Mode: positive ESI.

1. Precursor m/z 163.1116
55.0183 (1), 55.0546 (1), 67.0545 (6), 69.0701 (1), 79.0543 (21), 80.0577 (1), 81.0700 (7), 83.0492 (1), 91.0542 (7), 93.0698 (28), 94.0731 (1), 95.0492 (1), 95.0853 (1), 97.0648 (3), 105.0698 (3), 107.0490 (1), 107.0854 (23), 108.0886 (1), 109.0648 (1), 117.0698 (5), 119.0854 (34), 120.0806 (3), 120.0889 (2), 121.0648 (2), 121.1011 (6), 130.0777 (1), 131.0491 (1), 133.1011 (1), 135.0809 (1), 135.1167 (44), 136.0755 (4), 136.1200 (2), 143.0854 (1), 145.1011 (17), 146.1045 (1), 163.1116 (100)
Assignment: Composition C11H15O+; not identified further. It comes off at 2.7 min.
Peak assignments: 67.0545 C5H7+ loss of C6H8O; 79.0543 C6H7+ loss of C5H8O; 81.0700 C6H9+ loss of C5H6O; 91.0542 C7H7+ loss of C4H8O; 93.0698 C7H9+ loss of C4H6O; 97.0648 C6H9O+ loss of C5H6; 105.0698 C8H9+ loss of C3H6O; 107.0854 C8H11+ loss of C3H4O; 117.0698 C9H9+ loss of C2H6O; 119.0854 C9H11+ loss of C2H4O; 121.0648 C8H9O+ loss of C3H6; 121.1011 C9H13+ loss of C2H2O; 135.1167 C10H15+ loss of CO; 145.1011 C11H13+ loss of H2O; 163.1116 precursor

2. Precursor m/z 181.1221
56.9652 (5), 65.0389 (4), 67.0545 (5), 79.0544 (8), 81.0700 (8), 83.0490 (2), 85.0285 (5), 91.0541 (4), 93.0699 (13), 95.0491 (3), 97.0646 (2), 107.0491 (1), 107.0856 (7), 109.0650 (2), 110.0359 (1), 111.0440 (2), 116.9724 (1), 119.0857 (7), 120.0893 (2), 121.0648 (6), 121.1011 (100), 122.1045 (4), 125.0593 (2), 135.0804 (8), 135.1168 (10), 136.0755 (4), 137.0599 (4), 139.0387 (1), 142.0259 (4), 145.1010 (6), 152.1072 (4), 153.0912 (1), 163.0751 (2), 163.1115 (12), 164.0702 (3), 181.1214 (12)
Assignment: C11H17O2+; most likely C11H16O2 as [M+H]+. No structure assigned. It comes off at 2.7 min.
Peak assignments: 67.0545 C5H7+; 79.0544 C6H7+; 81.0700 C6H9+; 85.0285 C4H5O2+ loss of C7H12; 91.0541 C7H7+ loss of C4H10O2; 93.0699 C7H9+ loss of C4H8O2; 107.0856 C8H11+ loss of C3H6O2; 119.0857 C9H11+ loss of C2H6O2; 121.0648 C8H9O+ loss of C3H8O; 121.1011 C9H13+ loss of C2H4O2; 135.0804 C9H11O+ loss of C2H6O; 135.1168 C10H15+ loss of CH2O2; 137.0599 C8H9O2+ loss of C3H8; 145.1010 C11H13+ loss of 2 H2O; 163.1115 C11H15O+ loss of H2O; 181.1214 precursor

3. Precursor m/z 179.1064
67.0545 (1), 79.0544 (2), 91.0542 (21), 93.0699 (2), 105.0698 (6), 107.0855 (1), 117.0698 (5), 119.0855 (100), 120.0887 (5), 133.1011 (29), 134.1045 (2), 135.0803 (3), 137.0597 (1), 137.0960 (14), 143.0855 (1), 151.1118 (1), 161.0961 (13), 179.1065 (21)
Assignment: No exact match. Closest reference: 3-hydroxy-4,6-nonadienoic acid, CCC=CC=CC(O)CC(=O)O ([M+H-H2O]+ 153.0910), shifted by +26.0157 (+C2H2). Ion formula C11H15O2+. Reads as C2H2 more (two carbons and a double bond). The formula is firmer than the structure. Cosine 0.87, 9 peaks. It comes off at 2.7 min.
Peak assignments: 67.0545 C5H7+; 79.0544 C6H7+; 91.0542 C7H7+ loss of C4H8O2; 93.0699 C7H9+ loss of C4H6O2; 105.0698 C8H9+ loss of C3H6O2; 107.0855 C8H11+ loss of C3H4O2; 117.0698 C9H9+ loss of C2H6O2; 119.0855 C9H11+ loss of C2H4O2; 133.1011 C10H13+ loss of CH2O2; 135.0803 C9H11O+ loss of C2H4O; 137.0597 C8H9O2+ loss of C3H6; 137.0960 C9H13O+ loss of C2H2O; 143.0855 C11H11+ loss of 2 H2O; 161.0961 C11H13O+ loss of H2O; 179.1065 precursor

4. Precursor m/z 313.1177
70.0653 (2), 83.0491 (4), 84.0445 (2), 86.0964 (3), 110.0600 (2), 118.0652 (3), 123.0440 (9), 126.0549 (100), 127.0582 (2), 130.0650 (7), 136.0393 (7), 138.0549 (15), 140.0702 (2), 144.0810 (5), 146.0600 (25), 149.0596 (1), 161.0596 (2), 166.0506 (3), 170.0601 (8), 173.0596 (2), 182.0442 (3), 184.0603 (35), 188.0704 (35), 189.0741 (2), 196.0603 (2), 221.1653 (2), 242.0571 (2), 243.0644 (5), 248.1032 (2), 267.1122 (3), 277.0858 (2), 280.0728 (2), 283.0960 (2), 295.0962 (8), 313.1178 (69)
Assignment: C17H17N2O4+; most likely C17H16N2O4 as [M+H]+. No structure assigned. It comes off at 2.7 min.
Peak assignments: 123.0440 C7H7O2+; 126.0549 C6H8NO2+; 130.0650 C9H8N+; 136.0393 C7H6NO2+; 138.0549 C7H8NO2+; 144.0810 C10H10N+; 146.0600 C9H8NO+; 170.0601 C11H8NO+; 184.0603 C8H10NO4+; 188.0704 C11H10NO2+; 243.0644 C14H11O4+ loss of C3H6N2; 313.1178 precursor
Structure candidates for C17H16N2O4 [M+H]+, most likely first: Calipyridone C, Cc1cc(O)cc(=O)n1C(Cc1c[nH]c2ccccc12)C(=O)O: 0.50; 2-(2,6-dihydroxyanilino)-3-(1H-indol-3-yl)propanoic acid, O=C(O)C(Cc1c[nH]c2ccccc12)Nc1c(O)cccc1O: 0.03; something else: 0.47

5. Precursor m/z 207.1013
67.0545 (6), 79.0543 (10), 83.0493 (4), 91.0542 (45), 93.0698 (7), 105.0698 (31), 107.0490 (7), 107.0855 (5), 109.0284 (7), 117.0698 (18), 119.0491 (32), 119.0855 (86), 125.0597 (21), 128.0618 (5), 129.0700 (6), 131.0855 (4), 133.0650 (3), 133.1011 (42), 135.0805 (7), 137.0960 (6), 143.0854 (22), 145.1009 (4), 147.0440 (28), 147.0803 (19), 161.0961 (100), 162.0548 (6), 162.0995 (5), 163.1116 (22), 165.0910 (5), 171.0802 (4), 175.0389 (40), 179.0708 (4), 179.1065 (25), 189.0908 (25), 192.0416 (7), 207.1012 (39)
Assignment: Composition C12H15O3+; not identified further. It comes off at 2.7 min.
Peak assignments: 67.0545 C5H7+; 79.0543 C6H7+; 83.0493 C5H7O+; 91.0542 C7H7+; 93.0698 C7H9+; 105.0698 C8H9+; 107.0490 C7H7O+; 107.0855 C8H11+; 109.0284 C6H5O2+ loss of C6H10O; 117.0698 C9H9+ loss of C3H6O3; 119.0491 C8H7O+ loss of C4H8O2; 119.0855 C9H11+ loss of C3H4O3; 125.0597 C7H9O2+ loss of C5H6O; 129.0700 C10H9+ loss of C2H6O3; 133.1011 C10H13+ loss of C2H2O3; 135.0805 C9H11O+ loss of C3H4O2; 137.0960 C9H13O+ loss of C3H2O2; 143.0854 C11H11+ loss of CH2O2 + H2O; 145.1009 C11H13+ loss of CH2O3; 147.0440 C9H7O2+ loss of C3H8O; 147.0803 C10H11O+ loss of C2H4O2; 161.0961 C11H13O+ loss of CH2O2; 163.1116 C11H15O+ loss of CO2; 165.0910 C10H13O2+ loss of C2H2O; 179.1065 C11H15O2+ loss of CO; 189.0908 C12H13O2+ loss of H2O; 207.1012 precursor

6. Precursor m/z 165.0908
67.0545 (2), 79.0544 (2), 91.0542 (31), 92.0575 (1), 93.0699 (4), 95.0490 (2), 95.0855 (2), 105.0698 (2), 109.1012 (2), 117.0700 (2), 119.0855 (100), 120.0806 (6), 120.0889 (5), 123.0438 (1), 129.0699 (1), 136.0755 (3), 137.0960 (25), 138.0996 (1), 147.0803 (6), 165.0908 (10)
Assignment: Composition C10H13O2+; not identified further. It comes off at 2.7 min.
Peak assignments: 91.0542 C7H7+ loss of C3H6O2; 119.0855 C9H11+ loss of CH2O2; 137.0960 C9H13O+ loss of CO; 147.0803 C10H11O+ loss of H2O; 165.0908 precursor

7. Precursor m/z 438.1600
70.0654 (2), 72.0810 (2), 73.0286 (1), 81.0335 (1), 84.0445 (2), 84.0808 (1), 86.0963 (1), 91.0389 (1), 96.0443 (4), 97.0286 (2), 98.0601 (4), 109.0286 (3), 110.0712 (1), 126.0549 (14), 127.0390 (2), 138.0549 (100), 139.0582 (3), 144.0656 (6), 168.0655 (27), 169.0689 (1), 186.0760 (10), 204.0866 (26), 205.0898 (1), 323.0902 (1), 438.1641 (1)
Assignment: Composition C17H28NO12+; not identified further. Likely class: Organooxygen compounds. It comes off at 2.7 min.
Peak assignments: 96.0443 C5H6NO+; 126.0549 C6H8NO2+; 138.0549 C7H8NO2+; 144.0656 C6H10NO3+; 168.0655 C8H10NO3+; 186.0760 C8H12NO4+; 204.0866 C8H14NO5+; 438.1641 precursor

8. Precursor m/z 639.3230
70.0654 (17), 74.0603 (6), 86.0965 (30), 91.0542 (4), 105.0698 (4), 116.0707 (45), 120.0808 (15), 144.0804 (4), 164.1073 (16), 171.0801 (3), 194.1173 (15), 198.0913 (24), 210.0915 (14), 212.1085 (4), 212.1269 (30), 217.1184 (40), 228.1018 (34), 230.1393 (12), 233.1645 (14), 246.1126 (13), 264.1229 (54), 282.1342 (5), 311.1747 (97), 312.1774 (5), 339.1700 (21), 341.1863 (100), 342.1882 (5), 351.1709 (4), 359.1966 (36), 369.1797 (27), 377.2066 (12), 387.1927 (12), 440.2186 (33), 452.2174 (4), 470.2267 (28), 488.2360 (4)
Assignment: C30H47N4O11+; most likely C30H46N4O11 as [M+H]+. No structure assigned. It comes off at 2.8 min.
Peak assignments: 70.0654 C4H8N+; 74.0603 C3H8NO+; 86.0965 C5H12N+; 116.0707 C5H10NO2+; 120.0808 C8H10N+; 144.0804 C10H10N+; 164.1073 C10H14NO+; 194.1173 C11H16NO2+; 198.0913 C13H12NO+; 210.0915 C14H12NO+; 212.1269 C9H16N4O2+•; 217.1184 C9H17N2O4+; 228.1018 C14H14NO2+; 230.1393 C11H20NO4+; 233.1645 C14H21N2O+; 246.1126 C14H16NO3+; 264.1229 C14H18NO4+; 282.1342 C14H20NO5+; 311.1747 C19H23N2O2+; 339.1700 C20H23N2O3+; 341.1863 C20H25N2O3+; 351.1709 C21H23N2O3+; 359.1966 C20H27N2O4+; 369.1797 C21H25N2O4+; 377.2066 C20H29N2O5+; 387.1927 C21H27N2O5+; 440.2186 C26H32O6+•; 470.2267 C22H34N2O9+•
Structure candidates for C30H46N4O11 [M+H]+, most likely first: CC(C)CC(NC(=O)C(Cc1ccccc1)NCC(=O)C(O)C(O)C(O)CO)C(=O)NC(C(=O)N1CCCC1C(=O)O)C(C)O (in silico): 0.11; something else: 0.89

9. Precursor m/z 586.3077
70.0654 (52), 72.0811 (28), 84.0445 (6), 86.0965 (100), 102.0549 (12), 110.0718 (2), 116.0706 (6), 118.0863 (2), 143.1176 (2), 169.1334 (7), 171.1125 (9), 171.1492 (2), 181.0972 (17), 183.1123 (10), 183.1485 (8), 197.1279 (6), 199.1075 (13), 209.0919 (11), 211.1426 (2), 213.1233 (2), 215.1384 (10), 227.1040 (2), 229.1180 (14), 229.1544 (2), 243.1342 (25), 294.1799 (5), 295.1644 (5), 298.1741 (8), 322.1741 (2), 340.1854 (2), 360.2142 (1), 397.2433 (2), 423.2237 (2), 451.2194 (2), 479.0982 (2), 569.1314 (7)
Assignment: C26H44N5O10+; most likely C26H43N5O10 as [M+H]+. No structure assigned. Likely class: Polypeptides. It comes off at 2.8 min.
Peak assignments: 70.0654 C4H8N+; 72.0811 C4H10N+; 84.0445 C4H6NO+; 86.0965 C5H12N+; 102.0549 C4H8NO2+; 116.0706 C5H10NO2+; 169.1334 C9H17N2O+; 171.1125 C8H15N2O2+; 181.0972 C9H13N2O2+; 183.1123 C9H15N2O2+; 183.1485 C10H19N2O+; 197.1279 C10H17N2O2+; 199.1075 C9H15N2O3+; 209.0919 C10H13N2O3+; 215.1384 C10H19N2O3+; 229.1180 C10H17N2O4+; 243.1342 C11H19N2O4+; 294.1799 C15H24N3O3+; 295.1644 C15H23N2O4+

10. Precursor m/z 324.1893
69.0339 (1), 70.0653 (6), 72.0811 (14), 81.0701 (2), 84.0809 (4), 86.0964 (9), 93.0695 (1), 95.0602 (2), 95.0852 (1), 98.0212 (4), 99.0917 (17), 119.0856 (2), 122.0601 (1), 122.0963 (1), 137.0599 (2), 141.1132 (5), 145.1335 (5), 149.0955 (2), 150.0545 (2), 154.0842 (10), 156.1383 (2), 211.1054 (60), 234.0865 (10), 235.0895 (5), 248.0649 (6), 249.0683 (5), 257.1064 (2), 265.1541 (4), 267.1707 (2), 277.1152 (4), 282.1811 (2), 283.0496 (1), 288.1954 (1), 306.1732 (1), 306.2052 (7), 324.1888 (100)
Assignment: C14H27N3NaO4+; most likely C14H27N3O4 as [M+Na]+. No structure assigned. Another ion of the same compound would help confirm this. It comes off at 2.8 min.
Peak assignments: 70.0653 C4H8N+; 72.0811 C4H10N+; 84.0809 C5H10N+; 86.0964 C5H12N+; 98.0212 C2H5NNaO2+; 99.0917 C5H11N2+; 145.1335 C7H17N2O+; 154.0842 C6H13NNaO2+; 211.1054 C8H16N2NaO3+; 265.1541 C14H21N2O3+ loss of H6NNaO; 324.1888 precursor

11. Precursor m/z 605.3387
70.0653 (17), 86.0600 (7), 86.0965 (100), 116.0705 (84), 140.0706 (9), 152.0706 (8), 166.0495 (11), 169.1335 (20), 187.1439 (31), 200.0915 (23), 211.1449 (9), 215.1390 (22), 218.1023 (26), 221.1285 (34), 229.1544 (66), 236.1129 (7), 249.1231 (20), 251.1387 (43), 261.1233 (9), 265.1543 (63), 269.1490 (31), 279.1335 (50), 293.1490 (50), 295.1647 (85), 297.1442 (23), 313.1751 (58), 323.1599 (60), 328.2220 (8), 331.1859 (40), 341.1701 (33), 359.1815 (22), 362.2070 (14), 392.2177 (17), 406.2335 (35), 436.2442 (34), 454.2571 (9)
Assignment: C27H49N4O11+; most likely C27H48N4O11 as [M+H]+. No structure assigned. Likely class: Carboxylic acids and derivatives. It comes off at 2.8 min.
Peak assignments: 70.0653 C4H8N+; 86.0600 C4H8NO+; 86.0965 C5H12N+; 116.0705 C5H10NO2+; 140.0706 C7H10NO2+; 152.0706 C8H10NO2+; 166.0495 C8H8NO3+; 169.1335 C9H17N2O+; 187.1439 C9H19N2O2+; 200.0915 C9H14NO4+; 211.1449 C11H19N2O2+; 215.1390 C10H19N2O3+; 218.1023 C9H16NO5+; 221.1285 C12H17N2O2+; 229.1544 C11H21N2O3+; 236.1129 C9H18NO6+; 249.1231 C13H17N2O3+; 251.1387 C13H19N2O3+; 261.1233 C14H17N2O3+; 265.1543 C14H21N2O3+; 269.1490 C13H21N2O4+; 279.1335 C14H19N2O4+; 293.1490 C15H21N2O4+; 295.1647 C15H23N2O4+; 297.1442 C14H21N2O5+; 313.1751 C15H25N2O5+; 323.1599 C16H23N2O5+; 328.2220 C16H30N3O4+; 331.1859 C15H27N2O6+; 341.1701 C16H25N2O6+; 359.1815 C16H27N2O7+; 392.2177 C22H32O6+•; 406.2335 C23H34O6+•; 436.2442 C24H36O7+•

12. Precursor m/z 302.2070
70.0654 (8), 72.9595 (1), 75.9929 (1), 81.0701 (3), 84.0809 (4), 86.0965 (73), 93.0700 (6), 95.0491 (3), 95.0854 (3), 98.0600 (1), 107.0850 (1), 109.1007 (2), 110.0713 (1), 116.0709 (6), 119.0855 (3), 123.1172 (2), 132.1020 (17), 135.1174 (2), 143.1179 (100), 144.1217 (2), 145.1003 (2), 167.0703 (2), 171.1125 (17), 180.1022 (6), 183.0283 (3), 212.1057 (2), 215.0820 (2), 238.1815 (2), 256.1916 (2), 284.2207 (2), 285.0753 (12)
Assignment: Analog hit: ValylIsoleucine | CCC(C)C(NC(=O)C(N)C(C)C)C(=O)O | [M+H]+ | delta +71.0371 | +C3H5NO. Ion C14H28N3O4+, neutral C14H27N3O4. The scaffold is a hypothesis. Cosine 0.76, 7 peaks. It comes off at 2.8 min.
Peak assignments: 70.0654 C4H8N+; 84.0809 C5H10N+; 86.0965 C5H12N+; 116.0709 C5H10NO2+; 132.1020 C6H14NO2+; 143.1179 C7H15N2O+; 145.1003 C11H13+

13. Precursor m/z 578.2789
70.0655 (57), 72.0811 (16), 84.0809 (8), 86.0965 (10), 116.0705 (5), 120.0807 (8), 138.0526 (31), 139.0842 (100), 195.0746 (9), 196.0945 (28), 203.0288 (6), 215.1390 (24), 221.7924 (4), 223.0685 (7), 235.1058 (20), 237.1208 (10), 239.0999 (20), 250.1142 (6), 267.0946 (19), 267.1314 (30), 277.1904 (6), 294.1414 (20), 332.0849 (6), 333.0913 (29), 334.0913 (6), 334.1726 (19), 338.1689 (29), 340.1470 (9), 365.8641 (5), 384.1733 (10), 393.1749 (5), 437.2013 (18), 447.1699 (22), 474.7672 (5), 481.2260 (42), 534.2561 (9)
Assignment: C25H41N5NaO9+; most likely C25H41N5O9 as [M+Na]+. No structure assigned. It comes off at 2.8 min.
Peak assignments: 70.0655 C4H8N+; 72.0811 C4H10N+; 84.0809 C5H10N+; 86.0965 C5H12N+; 116.0705 C5H10NO2+; 120.0807 C8H10N+; 138.0526 C5H9NNaO2+; 139.0842 C5H12N2NaO+; 195.0746 C7H12N2NaO3+; 196.0945 C8H15NNaO3+; 215.1390 C10H19N2O3+; 223.0685 C8H12N2NaO4+; 235.1058 C10H16N2NaO3+; 237.1208 C10H18N2NaO3+; 239.0999 C9H16N2NaO4+; 250.1142 C7H16N5O5+; 267.1314 C11H20N2NaO4+; 277.1904 C16H25N2O2+; 334.0913 C16H16NO7+; 338.1689 C14H25N3NaO5+; 393.1749 C16H26N4NaO6+; 481.2260 C20H34N4NaO8+ loss of C5H7NO

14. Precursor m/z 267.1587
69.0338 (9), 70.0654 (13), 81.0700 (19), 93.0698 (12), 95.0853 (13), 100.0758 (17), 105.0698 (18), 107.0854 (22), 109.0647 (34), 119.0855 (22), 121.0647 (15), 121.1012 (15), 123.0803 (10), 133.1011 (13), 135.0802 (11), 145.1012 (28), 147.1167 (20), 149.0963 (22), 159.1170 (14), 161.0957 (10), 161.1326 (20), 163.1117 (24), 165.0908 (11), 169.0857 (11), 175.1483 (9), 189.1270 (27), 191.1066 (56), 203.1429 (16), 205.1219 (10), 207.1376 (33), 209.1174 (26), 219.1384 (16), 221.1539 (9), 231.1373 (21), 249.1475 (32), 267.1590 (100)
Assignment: Formula only (level 4): ion C15H23O4+; adduct uncertain. It comes off at 2.8 min.
Peak assignments: 69.0338 C4H5O+; 81.0700 C6H9+; 93.0698 C7H9+; 95.0853 C7H11+; 105.0698 C8H9+; 107.0854 C8H11+; 109.0647 C7H9O+; 119.0855 C9H11+; 121.0647 C8H9O+; 121.1012 C9H13+; 123.0803 C8H11O+; 133.1011 C10H13+; 135.0802 C9H11O+; 145.1012 C11H13+; 147.1167 C11H15+; 149.0963 C10H13O+; 159.1170 C12H15+; 161.0957 C11H13O+; 161.1326 C12H17+; 163.1117 C11H15O+; 165.0908 C10H13O2+; 169.0857 C9H13O3+ loss of C6H10O; 175.1483 C13H19+ loss of C2H4O4; 189.1270 C13H17O+ loss of C2H6O3; 191.1066 C12H15O2+ loss of C3H8O2; 203.1429 C14H19O+ loss of CH2O2 + H2O; 205.1219 C13H17O2+ loss of C2H6O2; 207.1376 C13H19O2+ loss of C2H4O2; 209.1174 C12H17O3+ loss of C3H6O; 219.1384 C14H19O2+ loss of CH4O2; 221.1539 C14H21O2+ loss of CH2O2; 231.1373 C15H19O2+ loss of 2 H2O; 249.1475 C15H21O3+ loss of H2O; 267.1590 precursor

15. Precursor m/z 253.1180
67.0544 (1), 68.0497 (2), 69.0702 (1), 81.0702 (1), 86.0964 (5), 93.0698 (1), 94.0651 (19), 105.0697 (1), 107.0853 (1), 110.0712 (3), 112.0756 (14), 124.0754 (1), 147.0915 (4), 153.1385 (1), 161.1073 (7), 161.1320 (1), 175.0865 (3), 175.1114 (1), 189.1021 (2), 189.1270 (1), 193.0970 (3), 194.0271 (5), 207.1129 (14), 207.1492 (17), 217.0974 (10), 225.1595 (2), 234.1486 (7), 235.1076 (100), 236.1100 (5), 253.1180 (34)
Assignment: C12H17N2O4+; most likely C12H16N2O4 as [M+H]+. No structure assigned. It comes off at 2.8 min.
Peak assignments: 86.0964 C5H12N+; 94.0651 C6H8N+; 112.0756 C6H10NO+; 147.0915 C9H11N2+; 161.1073 C10H13N2+ loss of C2H4O4; 207.1129 C11H15N2O2+ loss of CH2O2; 217.0974 C12H13N2O2+ loss of 2 H2O; 235.1076 C12H15N2O3+ loss of H2O; 253.1180 precursor
Structure candidates for C12H16N2O4 [M+H]+, most likely first: 3-ethyl-2,5-pyrazinedipropanoic acid, CCc1nc(CCC(=O)O)cnc1CCC(=O)O: 0.44; Cc1nc(CCC(=O)O)c(C)nc1CCC(=O)O: 0.07; O=C(O)CCCc1cnc(CCCC(=O)O)cn1 (in silico): 0.04; something else: 0.45

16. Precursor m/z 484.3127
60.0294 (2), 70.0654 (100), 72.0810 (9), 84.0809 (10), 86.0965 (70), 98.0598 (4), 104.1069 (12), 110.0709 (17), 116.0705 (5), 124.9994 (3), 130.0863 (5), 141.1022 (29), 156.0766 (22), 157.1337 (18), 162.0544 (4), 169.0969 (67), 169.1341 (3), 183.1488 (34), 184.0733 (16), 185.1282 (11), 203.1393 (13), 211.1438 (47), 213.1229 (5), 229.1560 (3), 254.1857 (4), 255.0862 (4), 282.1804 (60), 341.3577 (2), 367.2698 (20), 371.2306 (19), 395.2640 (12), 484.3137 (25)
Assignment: C23H42N5O6+; most likely C23H41N5O6 as [M+H]+. No structure assigned. Likely class: Polypeptides. It comes off at 2.8 min.
Peak assignments: 70.0654 C4H8N+; 72.0810 C4H10N+; 84.0809 C5H10N+; 86.0965 C5H12N+; 98.0598 C5H8NO+; 104.1069 C5H14NO+; 110.0709 C5H8N3+; 116.0705 C5H10NO2+; 130.0863 C6H12NO2+; 141.1022 C7H13N2O+; 156.0766 C6H10N3O2+; 157.1337 C8H17N2O+; 169.0969 C8H13N2O2+; 183.1488 C10H19N2O+; 185.1282 C9H17N2O2+; 203.1393 C9H19N2O3+; 211.1438 C11H19N2O2+; 213.1229 C10H17N2O3+; 255.0862 C12H15O6+; 282.1804 C14H24N3O3+; 367.2698 C19H35N4O3+; 395.2640 C20H35N4O4+ loss of C3H7NO2; 484.3137 precursor
Structure candidates for C23H41N5O6 [M+H]+, most likely first: CCC(C)C(N)C(=O)N1CCCC1C(=O)NC(C)C(=O)NC(C(=O)NC(C)C(=O)O)C(C)CC (in silico): 0.09; CCC(C)C(NC(=O)C(C)NC(=O)C1CCCN1C(=O)C(N)CC(C)C)C(=O)NC(C)C(=O)O (in silico): 0.03; something else: 0.88

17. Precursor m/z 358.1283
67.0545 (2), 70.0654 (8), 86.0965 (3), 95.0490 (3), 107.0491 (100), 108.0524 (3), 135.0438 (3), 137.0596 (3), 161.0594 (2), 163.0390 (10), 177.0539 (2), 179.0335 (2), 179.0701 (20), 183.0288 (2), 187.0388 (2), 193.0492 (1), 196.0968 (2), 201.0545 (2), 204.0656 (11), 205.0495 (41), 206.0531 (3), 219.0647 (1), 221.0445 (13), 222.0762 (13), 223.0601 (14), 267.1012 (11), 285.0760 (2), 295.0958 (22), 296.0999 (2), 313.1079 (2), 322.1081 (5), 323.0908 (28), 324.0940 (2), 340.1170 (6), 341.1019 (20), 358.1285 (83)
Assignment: Tentative composition C19H20NO6+. It comes off at 2.8 min.
Peak assignments: 70.0654 C4H8N+; 107.0491 C7H7O+; 163.0390 C9H7O3+; 179.0701 C10H11O3+; 204.0656 C11H10NO3+; 205.0495 C11H9O4+; 221.0445 C11H9O5+; 222.0762 C11H12NO4+; 223.0601 C11H11O5+; 267.1012 C17H15O3+ loss of C2H5NO3; 295.0958 C18H15O4+ loss of CH5NO2; 322.1081 C19H16NO4+ loss of 2 H2O; 323.0908 C19H15O5+ loss of H2O + NH3; 340.1170 C19H18NO5+ loss of H2O; 341.1019 C19H17O6+ loss of NH3; 358.1285 precursor

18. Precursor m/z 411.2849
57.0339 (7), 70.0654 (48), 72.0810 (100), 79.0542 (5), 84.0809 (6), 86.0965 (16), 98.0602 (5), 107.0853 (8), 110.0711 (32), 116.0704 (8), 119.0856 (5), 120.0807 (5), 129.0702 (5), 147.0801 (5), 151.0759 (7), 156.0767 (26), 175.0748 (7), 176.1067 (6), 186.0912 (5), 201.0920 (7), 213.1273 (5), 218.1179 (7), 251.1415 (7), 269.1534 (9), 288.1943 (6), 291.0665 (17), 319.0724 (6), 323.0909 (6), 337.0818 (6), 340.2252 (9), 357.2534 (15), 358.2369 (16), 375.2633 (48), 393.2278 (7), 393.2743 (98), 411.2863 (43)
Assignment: C22H39N2O5+; most likely C22H38N2O5 as [M+H]+. No structure assigned. It comes off at 2.8 min.
Peak assignments: 57.0339 C3H5O+; 70.0654 C4H8N+; 72.0810 C4H10N+; 79.0542 C6H7+; 84.0809 C5H10N+; 86.0965 C5H12N+; 98.0602 C5H8NO+; 107.0853 C8H11+; 116.0704 C5H10NO2+; 119.0856 C9H11+; 120.0807 C8H10N+; 129.0702 C10H9+; 147.0801 C10H11O+; 151.0759 C9H11O2+; 175.0748 C11H11O2+; 176.1067 C11H14NO+; 186.0912 C12H12NO+; 213.1273 C15H17O+; 218.1179 C13H16NO2+; 357.2534 C22H33N2O2+ loss of 3 H2O; 358.2369 C22H32NO3+ loss of 2 H2O + NH3; 375.2633 C22H35N2O3+ loss of 2 H2O; 393.2743 C22H37N2O4+ loss of H2O; 411.2863 precursor

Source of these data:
Source: Homo sapiens
MS platform: Q Exactive
Study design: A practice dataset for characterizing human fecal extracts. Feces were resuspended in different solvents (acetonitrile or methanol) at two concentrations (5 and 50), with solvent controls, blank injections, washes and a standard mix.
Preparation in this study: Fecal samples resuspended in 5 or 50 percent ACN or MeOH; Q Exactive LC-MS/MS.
Material: feces
Extract: 5% acetonitrile
Study: Fecal characterization test dataset
MassIVE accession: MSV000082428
